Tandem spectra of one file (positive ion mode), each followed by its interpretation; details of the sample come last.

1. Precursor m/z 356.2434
30-100%	154.123 [C9H16NO+]; 172.133 [C9H18NO2+ (C10H16O3 lost)]
5-30%	95.086 [C7H11+]; 97.101 [C7H13+]; 107.086 [C8H11+]; 109.101 [C8H13+]; 125.096 [C8H13O+]; 137.096 [C9H13O+]; 140.107; 158.118 [C8H16NO2+ (C11H18O3 lost)]
0-5%	127.112 [C8H15O+]; 289.062; 303.196 [C19H27O3+ (2 H2O + NH3 lost)]; 306.207 [C18H28NO3+ (CH6O2 lost)]
Annotation: Ion formula C19H34NO5+; adduct and structure open. Estimated probability 0.99. Observed at 8.7 min.

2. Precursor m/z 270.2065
30-100%	175.148 [C13H19+ (C2H9NO3 lost)]; 217.159 [C15H21O+ (2 H2O + NH3 lost)]; 235.170 [C15H23O2+ (H2O + NH3 lost)]; 253.180 [C15H25O3+ (NH3 lost)]
5-30%	95.085; 107.086 [C8H11+ (C7H17NO3 lost)]; 119.086 [C9H11+ (C6H17NO3 lost)]; 121.101 [C9H13+ (C6H15NO3 lost)]; 126.091; 133.101 [C10H13+ (C5H15NO3 lost)]; 159.117 [C12H15+ (C3H13NO3 lost)]; 173.133 [C13H17+ (C2H11NO3 lost)]; 179.107; 199.148 [C15H19+ (H9NO3 lost)]
Annotation: Ion formula C15H28NO3+; adduct and structure open. Estimated probability 1.00. Observed at 8.8 min.

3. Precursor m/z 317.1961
30-100%	101.060 [C5H9O2+]; 111.044 [C6H7O2+]; 129.055 [C6H9O3+ (C10H20O3 lost)]; 135.117 [C10H15+ (C6H14O6 lost)]; 147.065 [C6H11O4+ (C10H18O2 lost)]; 153.128 [C10H17O+ (C6H12O5 lost)]; 171.138 [C10H19O2+ (C6H10O4 lost)]
5-30%	83.049 [C5H7O+]; 95.086 [C7H11+]; 97.065 [C6H9O+]; 107.086 [C8H11+]; 257.190; 281.175 [C16H25O4+ (2 H2O lost)]; 299.204
Annotation: Likely formula C16H28O6 ([M+H]+, ion C16H29O6+). Estimated probability 0.95. Observed at 8.6 min.

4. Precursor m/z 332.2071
30-100%	143.107 [C8H15O2+ (C8H15NO4 lost)]
5-30%	97.101 [C7H13+]; 107.086 [C8H11+]; 125.096 [C8H13O+]
0-5%	85.065 [C5H9O+]
Annotation: Best ion formula, uncertain: C16H30NO6+. Estimated probability 0.63. Observed at 8.8 min.

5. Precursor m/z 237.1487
30-100%	111.044 [C6H7O2+ (C8H14O lost)]
5-30%	81.070 [C6H9+ (C8H12O3 lost)]; 83.049 [C5H7O+ (C9H14O2 lost)]; 95.086 [C7H11+ (C7H10O3 lost)]; 107.086 [C8H11+ (C6H10O3 lost)]; 119.086 [C9H11+ (C5H10O3 lost)]; 121.101 [C9H13+ (C5H8O3 lost)]; 133.101 [C10H13+ (C4H8O3 lost)]; 159.117 [C12H15+ (C2H6O3 lost)]; 177.073; 177.128 [C12H17O+ (C2H4O2 lost)]; 179.107 [C11H15O2+ (C3H6O lost)]; 191.089; 219.138 [C14H19O2+ (H2O lost)]
Annotation: Ion formula C14H21O3+; adduct and structure open. Estimated probability 1.00. Observed at 8.8 min.

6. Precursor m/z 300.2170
30-100%	83.049 [C5H7O+]; 123.081 [C8H11O+ (C8H19NO3 lost)]; 137.096 [C9H13O+ (C7H17NO3 lost)]; 183.102 [C10H15O3+ (C6H15NO lost)]; 265.144; 283.155
5-30%	95.086 [C7H11+]; 109.101 [C8H13+ (C8H17NO4 lost)]; 121.101 [C9H13+ (C7H17NO4 lost)]; 223.133 [C13H19O3+ (C3H11NO lost)]; 247.170 [C16H23O2+ (2 H2O + NH3 lost)]; 251.164 [C15H23O3+ (CH7NO lost)]; 265.180 [C16H25O3+ (H2O + NH3 lost)]; 283.190 [C16H27O4+ (NH3 lost)]
Annotation: Likely formula C16H26O4 ([M+NH4]+, ion C16H30NO4+). Estimated probability 0.93. Observed at 8.6 min.

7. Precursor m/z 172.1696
30-100%	172.170 [C10H22NO+ precursor]
5-30%	109.101 [C8H13+ (C2H9NO lost)]; 116.107 [C6H14NO+ (C4H8 lost)]; 130.159 [C8H20N+ (C2H2O lost)]
0-5%	95.086 [C7H11+ (C3H11NO lost)]; 100.112 [C6H14N+ (C4H8O lost)]; 101.115; 111.080; 119.086; 130.966; 137.097; 148.977; 154.123; 155.107
Annotation: Likely formula C10H21NO ([M+H]+, ion C10H22NO+). Estimated probability 0.97. Observed at 8.6 min.
Ranked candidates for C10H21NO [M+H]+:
  N,N-Dibutylacetamide, CCCCN(CCCC)C(C)=O 14%
  none of these 86%

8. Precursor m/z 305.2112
30-100%	161.096 [C11H13O+ (C8H16O2 lost)]; 245.191 [C17H25O+ (C2H4O2 lost)]; 269.190 [C19H25O+ (2 H2O lost)]; 287.200 [C19H27O2+ (H2O lost)]
5-30%	85.065 [C5H9O+]; 93.070 [C7H9+]; 95.086 [C7H11+]; 119.086 [C9H11+ (C10H18O3 lost)]; 121.065 [C8H9O+ (C11H20O2 lost)]; 133.101 [C10H13+ (C9H16O3 lost)]; 143.086 [C11H11+ (C8H18O3 lost)]; 171.117 [C13H15+ (C6H14O3 lost)]; 227.179 [C17H23+ (C2H6O3 lost)]; 305.211 [C19H29O3+ precursor]
Annotation: Ion formula C19H29O3+; adduct and structure open. Estimated probability 1.00. Observed at 8.5 min.

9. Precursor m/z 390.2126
30-100%	155.071 [C8H11O3+]; 173.081 [C8H13O4+]; 373.186 [C18H29O8+ (NH3 lost)]
5-30%	101.060 [C5H9O2+]; 111.044 [C6H7O2+]; 129.055 [C6H9O3+]; 183.102 [C10H15O3+]; 227.128 [C12H19O4+ (C6H13NO4 lost)]; 245.138; 279.042
0-5%	83.049 [C5H7O+]; 127.075; 146.081; 147.065 [C6H11O4+]
Annotation: Likely formula C18H28O8 ([M+NH4]+, ion C18H32NO8+). Likely class: Carboxylic acids and derivatives. Estimated probability 0.97. Observed at 8.9 min.
Ranked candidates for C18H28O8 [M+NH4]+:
  O=C1CCCCC(=O)OCCOC(=O)CCCCC(=O)OCCCCO1 (in silico) 11%
  none of these 89%

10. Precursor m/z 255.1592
30-100%	195.138 [C12H19O2+ (C2H4O2 lost)]
5-30%	95.086 [C7H11+ (C7H12O4 lost)]; 109.101 [C8H13+ (C6H10O4 lost)]; 137.096 [C9H13O+ (C5H10O3 lost)]; 139.075 [C8H11O2+ (C6H12O2 lost)]; 149.133 [C11H17+ (C3H6O4 lost)]; 151.148 [C11H19+ (C3H4O4 lost)]; 167.143 [C11H19O+ (C3H4O3 lost)]; 255.160 [C14H23O4+ precursor]
0-5%	111.081; 125.096 [C8H13O+ (C6H10O3 lost)]; 135.081 [C9H11O+ (C5H12O3 lost)]; 191.143 [C13H19O+ (CH2O2 + H2O lost)]; 193.159 [C13H21O+ (CH2O3 lost)]
Annotation: Ion formula C14H23O4+; adduct and structure open. Estimated probability 0.99. Observed at 8.6 min.

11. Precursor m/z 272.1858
30-100%	195.138 [C12H19O2+ (C2H7NO2 lost)]; 255.159 [C14H23O4+ (NH3 lost)]
5-30%	109.101 [C8H13+ (C6H13NO4 lost)]; 139.075 [C8H11O2+ (C6H15NO2 lost)]; 151.148 [C11H19+ (C3H7NO4 lost)]
0-5%	137.096; 149.133 [C11H17+ (C3H9NO4 lost)]; 167.143; 193.159
Annotation: Ion formula C14H26NO4+; adduct and structure open. Estimated probability 1.00. Observed at 8.6 min.

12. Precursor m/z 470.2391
30-100%	181.101 [C14H13+]; 199.112 [C14H15O+]; 227.107 [C15H15O2+]; 245.117 [C15H17O3+]
5-30%	99.044 [C5H7O2+]; 157.101 [C12H13+]; 171.117 [C13H15+]; 185.096 [C13H13O+]; 203.107 [C13H15O2+]; 217.123 [C14H17O2+]; 241.122 [C16H17O2+]; 287.128; 333.168; 411.200 [C21H31O8+ (C2H5NO lost)]
Annotation: Ion formula C23H36NO9+; adduct and structure open. Likely class: Prenol lipids. Estimated probability 1.00. Observed at 8.7 min.

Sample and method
Source given for the study: environmental samples
MS platform: Q Exactive
Study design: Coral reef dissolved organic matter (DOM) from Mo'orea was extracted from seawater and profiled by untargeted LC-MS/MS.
Material: seawater DOM (PPL extract)
Setting: coral reef, Mo'orea
Method: Q Exactive LC-MS/MS, PPL extract
Dataset: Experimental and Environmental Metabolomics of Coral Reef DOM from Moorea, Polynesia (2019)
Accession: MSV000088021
